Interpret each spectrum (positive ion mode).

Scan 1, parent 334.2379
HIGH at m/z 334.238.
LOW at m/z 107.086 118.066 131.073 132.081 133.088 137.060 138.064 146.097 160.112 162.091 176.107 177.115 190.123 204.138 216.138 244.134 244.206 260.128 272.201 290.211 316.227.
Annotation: Ion C20H32NO3+, likely [M+H]+ of C20H31NO3; structure open. CE 27.5.
Fragment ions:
107.086 C8H11+
118.066 C8H8N+
131.073 C9H9N+•
132.081 C9H10N+
137.060 C8H9O2+
146.097 C10H12N+
160.112 C11H14N+
162.091 C10H12NO+
176.107 C11H14NO+
190.123 C12H16NO+
204.138 C13H18NO+
216.138 C14H18NO+
244.206 C17H26N+
272.201 C18H26NO+
290.211 C18H28NO2+
316.227 C20H30NO2+
334.238 C20H32NO3+ precursor

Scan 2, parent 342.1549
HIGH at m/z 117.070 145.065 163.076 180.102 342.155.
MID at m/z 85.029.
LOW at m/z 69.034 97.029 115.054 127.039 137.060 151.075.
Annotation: Ion C16H24NO7+, likely [M+H]+ of C16H23NO7; structure open. CE 27.5.
Chance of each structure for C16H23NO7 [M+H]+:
CC1c2cc(O)c(O)cc2CCN1C1(CO)OCC(O)C(O)C1O: 10%
CC1NCCc2cc(O)c(OC3OC(CO)C(O)C(O)C3O)cc21 (in silico): 3%
none of these: 87%
Fragment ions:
69.034 C4H5O+
85.029 C4H5O2+
97.029 C5H5O2+
115.054 C9H7+
117.070 C9H9+
127.039 C6H7O3+
137.060 C8H9O2+
145.065 C10H9O+
151.075 C9H11O2+
163.076 C10H11O2+
180.102 C10H14NO2+
342.155 C16H24NO7+ precursor

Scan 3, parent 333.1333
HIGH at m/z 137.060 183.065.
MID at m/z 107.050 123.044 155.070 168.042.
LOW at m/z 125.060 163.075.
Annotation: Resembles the [M+H]+ spectrum of 2,3,9,10-tetramethoxy-6a,11a-dihydro-6H-[1]benzofuro[3,2-c]chromene-4,8-diol (COc1cc2c(c(O)c1OC)OCC1c3cc(O)c(OC)c(OC)c3OC21, m/z 377.1231); the precursor differs by -CO2. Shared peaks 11, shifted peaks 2. So [M+H]+ of C18H20O6. Suggests a carboxyl group missing. Treat the relationship as a lead only. CE 27.5.
Fragment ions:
107.050 C7H7O+
123.044 C7H7O2+
137.060 C8H9O2+
155.070 C8H11O3+
163.075 C10H11O2+
168.042 C8H8O4+•
183.065 C9H11O4+

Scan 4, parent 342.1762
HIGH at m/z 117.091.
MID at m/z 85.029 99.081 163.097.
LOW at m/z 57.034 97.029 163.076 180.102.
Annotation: Ion C13H28NO9+, likely [M+NH4]+ of C13H24O9; structure open. Class: Fatty Acyls. CE 27.5.
Fragment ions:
57.034 C3H5O+
85.029 C4H5O2+
97.029 C5H5O2+
99.081 C6H11O+
117.091 C6H13O2+
163.076 C10H11O2+
163.097 C7H15O4+
180.102 C10H14NO2+

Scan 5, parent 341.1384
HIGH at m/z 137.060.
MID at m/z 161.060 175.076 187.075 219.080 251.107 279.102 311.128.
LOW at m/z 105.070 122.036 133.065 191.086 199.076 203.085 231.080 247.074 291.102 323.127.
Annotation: The ion is C20H21O5+. CE 27.5.
Fragment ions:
105.070 C8H9+
133.065 C9H9O+
137.060 C8H9O2+
161.060 C10H9O2+
175.076 C11H11O2+
187.075 C12H11O2+
191.086 C15H11+
199.076 C13H11O2+
203.085 C16H11+
219.080 C16H11O+
231.080 C17H11O+
251.107 C17H15O2+
279.102 C18H15O3+
291.102 C19H15O3+
311.128 C19H19O4+
323.127 C20H19O4+

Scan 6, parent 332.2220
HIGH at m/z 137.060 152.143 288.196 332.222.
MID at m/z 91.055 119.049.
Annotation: The ion is C20H30NO3+. CE 27.5.
Fragment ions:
91.055 C7H7+
119.049 C8H7O+
137.060 C8H9O2+
152.143 C10H18N+
288.196 C18H26NO2+
332.222 C20H30NO3+ precursor

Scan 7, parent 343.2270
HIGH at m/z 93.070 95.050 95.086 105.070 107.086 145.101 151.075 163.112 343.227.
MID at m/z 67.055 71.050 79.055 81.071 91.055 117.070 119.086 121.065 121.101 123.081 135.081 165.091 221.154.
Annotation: The ion is C22H31O3+. CE 27.5.
Fragment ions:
67.055 C5H7+
71.050 C4H7O+
79.055 C6H7+
81.071 C6H9+
91.055 C7H7+
93.070 C7H9+
95.050 C6H7O+
95.086 C7H11+
105.070 C8H9+
107.086 C8H11+
117.070 C9H9+
119.086 C9H11+
121.065 C8H9O+
121.101 C9H13+
123.081 C8H11O+
135.081 C9H11O+
145.101 C11H13+
151.075 C9H11O2+
163.112 C11H15O+
165.091 C10H13O2+
221.154 C14H21O2+
343.227 C22H31O3+ precursor

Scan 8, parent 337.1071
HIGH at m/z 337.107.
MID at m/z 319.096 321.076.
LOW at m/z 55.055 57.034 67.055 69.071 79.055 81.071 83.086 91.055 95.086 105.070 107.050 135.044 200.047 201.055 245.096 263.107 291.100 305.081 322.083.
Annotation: The ion is C20H17O5+. CE 27.5.
Fragment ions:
55.055 C4H7+
57.034 C3H5O+
67.055 C5H7+
69.071 C5H9+
79.055 C6H7+
81.071 C6H9+
91.055 C7H7+
105.070 C8H9+
107.050 C7H7O+
135.044 C8H7O2+
200.047 C12H8O3+•
201.055 C12H9O3+
245.096 C18H13O+
263.107 C18H15O2+
305.081 C19H13O4+
319.096 C20H15O4+
321.076 C19H13O5+
322.083 C19H14O5+•
337.107 C20H17O5+ precursor

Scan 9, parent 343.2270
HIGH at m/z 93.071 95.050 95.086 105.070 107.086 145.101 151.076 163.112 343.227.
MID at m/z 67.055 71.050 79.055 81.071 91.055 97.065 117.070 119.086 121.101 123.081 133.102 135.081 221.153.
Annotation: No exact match. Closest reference: 7-ethenyl-1,4a,7-trimethyl-6-oxo-2,3,4,8,8a,9,10,10a-octahydrophenanthrene-1-carboxylic acid, C=CC1(C)CC2CCC3C(C)(C(=O)O)CCCC3(C)C2=CC1=O ([M+H]+ 317.2111), shifted by +26.0157 (+C2H2). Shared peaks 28, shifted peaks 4. Likely C22H30O3, observed as [M+H]+. Treat the relationship as a lead only. CE 27.5.
Fragment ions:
67.055 C5H7+
79.055 C6H7+
81.071 C6H9+
91.055 C7H7+
93.071 C7H9+
95.050 C6H7O+
95.086 C7H11+
105.070 C8H9+
107.086 C8H11+
117.070 C9H9+
119.086 C9H11+
121.101 C9H13+
123.081 C8H11O+
133.102 C10H13+
135.081 C9H11O+
145.101 C11H13+
163.112 C11H15O+
343.227 C22H31O3+ precursor

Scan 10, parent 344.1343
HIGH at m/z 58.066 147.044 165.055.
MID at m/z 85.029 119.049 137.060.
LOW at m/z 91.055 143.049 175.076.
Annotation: The ion is C15H22NO8+. CE 27.5.
Fragment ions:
85.029 C4H5O2+
91.055 C7H7+
119.049 C8H7O+
137.060 C8H9O2+
143.049 C10H7O+
147.044 C9H7O2+
165.055 C9H9O3+
175.076 C11H11O2+

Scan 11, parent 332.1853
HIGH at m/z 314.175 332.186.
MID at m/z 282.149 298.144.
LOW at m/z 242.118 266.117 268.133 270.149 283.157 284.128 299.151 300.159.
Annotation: The ion is C19H26NO4+. CE 27.5.
Fragment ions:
242.118 C15H16NO2+
266.117 C17H16NO2+
268.133 C17H18NO2+
270.149 C17H20NO2+
282.149 C18H20NO2+
284.128 C17H18NO3+
298.144 C18H20NO3+
300.159 C18H22NO3+
314.175 C19H24NO3+
332.186 C19H26NO4+ precursor

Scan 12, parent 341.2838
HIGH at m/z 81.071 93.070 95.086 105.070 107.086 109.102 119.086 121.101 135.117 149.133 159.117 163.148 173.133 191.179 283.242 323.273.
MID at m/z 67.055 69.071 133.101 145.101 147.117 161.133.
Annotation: The ion is C24H37O+. CE 27.5.
Fragment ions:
67.055 C5H7+
69.071 C5H9+
81.071 C6H9+
93.070 C7H9+
95.086 C7H11+
105.070 C8H9+
107.086 C8H11+
109.102 C8H13+
119.086 C9H11+
121.101 C9H13+
133.101 C10H13+
135.117 C10H15+
145.101 C11H13+
147.117 C11H15+
149.133 C11H17+
159.117 C12H15+
161.133 C12H17+
163.148 C12H19+
173.133 C13H17+
191.179 C14H23+
283.242 C21H31+
323.273 C24H35+

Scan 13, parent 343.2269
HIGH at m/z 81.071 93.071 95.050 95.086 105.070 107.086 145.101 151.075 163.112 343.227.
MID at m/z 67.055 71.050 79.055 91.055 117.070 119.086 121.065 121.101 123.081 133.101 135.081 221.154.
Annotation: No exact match. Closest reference: Tibolone, C#CC1(O)CCC2C3C(C)CC4=C(CCC(=O)C4)C3CCC21C ([M+H]+ 313.2162), shifted by +30.0106 (+CH2O). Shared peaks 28, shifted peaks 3. Ion C22H31O3+, neutral C22H30O3. The link is tentative. CE 27.5.
Fragment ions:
67.055 C5H7+
79.055 C6H7+
81.071 C6H9+
91.055 C7H7+
93.071 C7H9+
95.050 C6H7O+
95.086 C7H11+
105.070 C8H9+
107.086 C8H11+
117.070 C9H9+
119.086 C9H11+
121.065 C8H9O+
121.101 C9H13+
123.081 C8H11O+
133.101 C10H13+
135.081 C9H11O+
145.101 C11H13+
151.075 C9H11O2+
163.112 C11H15O+
343.227 C22H31O3+ precursor

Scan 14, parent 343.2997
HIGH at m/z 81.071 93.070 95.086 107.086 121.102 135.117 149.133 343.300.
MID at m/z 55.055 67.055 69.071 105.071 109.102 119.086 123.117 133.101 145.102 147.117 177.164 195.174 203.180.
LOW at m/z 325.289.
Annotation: The ion is C24H39O+. Class: Steroids and steroid derivatives. CE 27.5.
Fragment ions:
55.055 C4H7+
67.055 C5H7+
69.071 C5H9+
81.071 C6H9+
93.070 C7H9+
95.086 C7H11+
105.071 C8H9+
107.086 C8H11+
109.102 C8H13+
119.086 C9H11+
121.102 C9H13+
123.117 C9H15+
133.101 C10H13+
135.117 C10H15+
145.102 C11H13+
147.117 C11H15+
149.133 C11H17+
177.164 C13H21+
195.174 C13H23O+
203.180 C15H23+
325.289 C24H37+
343.300 C24H39O+ precursor

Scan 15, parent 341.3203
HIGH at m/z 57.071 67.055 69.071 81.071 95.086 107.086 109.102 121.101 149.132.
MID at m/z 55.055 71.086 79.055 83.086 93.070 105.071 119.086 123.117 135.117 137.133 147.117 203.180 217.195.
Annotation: The ion is C25H41+. CE 27.5.
Fragment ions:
55.055 C4H7+
57.071 C4H9+
67.055 C5H7+
69.071 C5H9+
71.086 C5H11+
79.055 C6H7+
81.071 C6H9+
83.086 C6H11+
93.070 C7H9+
95.086 C7H11+
105.071 C8H9+
107.086 C8H11+
109.102 C8H13+
119.086 C9H11+
121.101 C9H13+
123.117 C9H15+
135.117 C10H15+
137.133 C10H17+
147.117 C11H15+
149.132 C11H17+
203.180 C15H23+
217.195 C16H25+

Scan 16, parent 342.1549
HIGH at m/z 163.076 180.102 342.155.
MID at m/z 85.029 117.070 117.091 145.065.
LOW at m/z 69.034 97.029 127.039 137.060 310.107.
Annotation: Ion C16H24NO7+, likely [M+H]+ of C16H23NO7; structure open. CE 27.5.
Chance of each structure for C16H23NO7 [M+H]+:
CC1c2cc(O)c(O)cc2CCN1C1(CO)OCC(O)C(O)C1O: 10%
CC1NCCc2cc(O)c(OC3OC(CO)C(O)C(O)C3O)cc21 (in silico): 3%
none of these: 87%
Fragment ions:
69.034 C4H5O+
85.029 C4H5O2+
97.029 C5H5O2+
117.070 C9H9+
117.091 C6H13O2+
127.039 C6H7O3+
137.060 C8H9O2+
145.065 C10H9O+
163.076 C10H11O2+
180.102 C10H14NO2+
342.155 C16H24NO7+ precursor

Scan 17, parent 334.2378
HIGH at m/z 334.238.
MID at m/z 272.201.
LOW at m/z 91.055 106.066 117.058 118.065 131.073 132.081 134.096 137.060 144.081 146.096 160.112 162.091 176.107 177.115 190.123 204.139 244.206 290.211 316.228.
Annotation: Ion C20H32NO3+, likely [M+H]+ of C20H31NO3; structure open. CE 27.5.
Fragment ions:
91.055 C7H7+
106.066 C7H8N+
118.065 C8H8N+
132.081 C9H10N+
134.096 C9H12N+
137.060 C8H9O2+
144.081 C10H10N+
146.096 C10H12N+
160.112 C11H14N+
162.091 C10H12NO+
176.107 C11H14NO+
190.123 C12H16NO+
204.139 C13H18NO+
244.206 C17H26N+
272.201 C18H26NO+
290.211 C18H28NO2+
316.228 C20H30NO2+
334.238 C20H32NO3+ precursor

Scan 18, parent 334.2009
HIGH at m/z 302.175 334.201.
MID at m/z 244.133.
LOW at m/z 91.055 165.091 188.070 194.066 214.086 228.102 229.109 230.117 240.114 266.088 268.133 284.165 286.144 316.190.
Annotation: Ion C19H28NO4+, likely [M+H]+ of C19H27NO4; structure open. CE 27.5.
Chance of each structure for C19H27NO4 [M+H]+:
COc1cc2c(cc1OC)C13CC(OC)C(O)CC1CCN3CC2 (in silico): 19%
none of these: 81%
Fragment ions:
91.055 C7H7+
165.091 C10H13O2+
188.070 C11H10NO2+
230.117 C14H16NO2+
244.133 C15H18NO2+
268.133 C17H18NO2+
284.165 C18H22NO2+
286.144 C17H20NO3+
302.175 C18H24NO3+
316.190 C19H26NO3+
334.201 C19H28NO4+ precursor

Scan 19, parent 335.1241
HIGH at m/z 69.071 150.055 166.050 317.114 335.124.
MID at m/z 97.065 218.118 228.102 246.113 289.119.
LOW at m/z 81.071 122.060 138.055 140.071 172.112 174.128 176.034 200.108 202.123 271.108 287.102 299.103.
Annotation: The ion is C16H19N2O6+. CE 27.5.
Fragment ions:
69.071 C5H9+
81.071 C6H9+
97.065 C6H9O+
122.060 C7H8NO+
138.055 C7H8NO2+
140.071 C7H10NO2+
150.055 C8H8NO2+
166.050 C8H8NO3+
172.112 C12H14N+
174.128 C12H16N+
176.034 C9H6NO3+
200.108 C13H14NO+
202.123 C13H16NO+
218.118 C13H16NO2+
228.102 C14H14NO2+
246.113 C14H16NO3+
271.108 C15H15N2O3+
287.102 C15H15N2O4+
289.119 C15H17N2O4+
299.103 C16H15N2O4+
317.114 C16H17N2O5+
335.124 C16H19N2O6+ precursor

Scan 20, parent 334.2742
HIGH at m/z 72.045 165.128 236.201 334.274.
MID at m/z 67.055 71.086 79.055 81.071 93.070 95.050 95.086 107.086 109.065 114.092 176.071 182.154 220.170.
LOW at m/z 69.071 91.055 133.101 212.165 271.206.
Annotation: The ion is C21H36NO2+. CE 27.5.
Fragment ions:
67.055 C5H7+
69.071 C5H9+
71.086 C5H11+
72.045 C3H6NO+
79.055 C6H7+
81.071 C6H9+
91.055 C7H7+
93.070 C7H9+
95.050 C6H7O+
95.086 C7H11+
107.086 C8H11+
109.065 C7H9O+
114.092 C6H12NO+
133.101 C10H13+
165.128 C11H17O+
182.154 C11H20NO+
212.165 C12H22NO2+
220.170 C14H22NO+
236.201 C15H26NO+
271.206 C19H27O+
334.274 C21H36NO2+ precursor

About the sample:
Species named by the depositors: Erythrina variegata
Mass spectrometer: Q Exactive
Title: Reference metabolome of Erythrina variegata, several tissues, redundant spectra removed
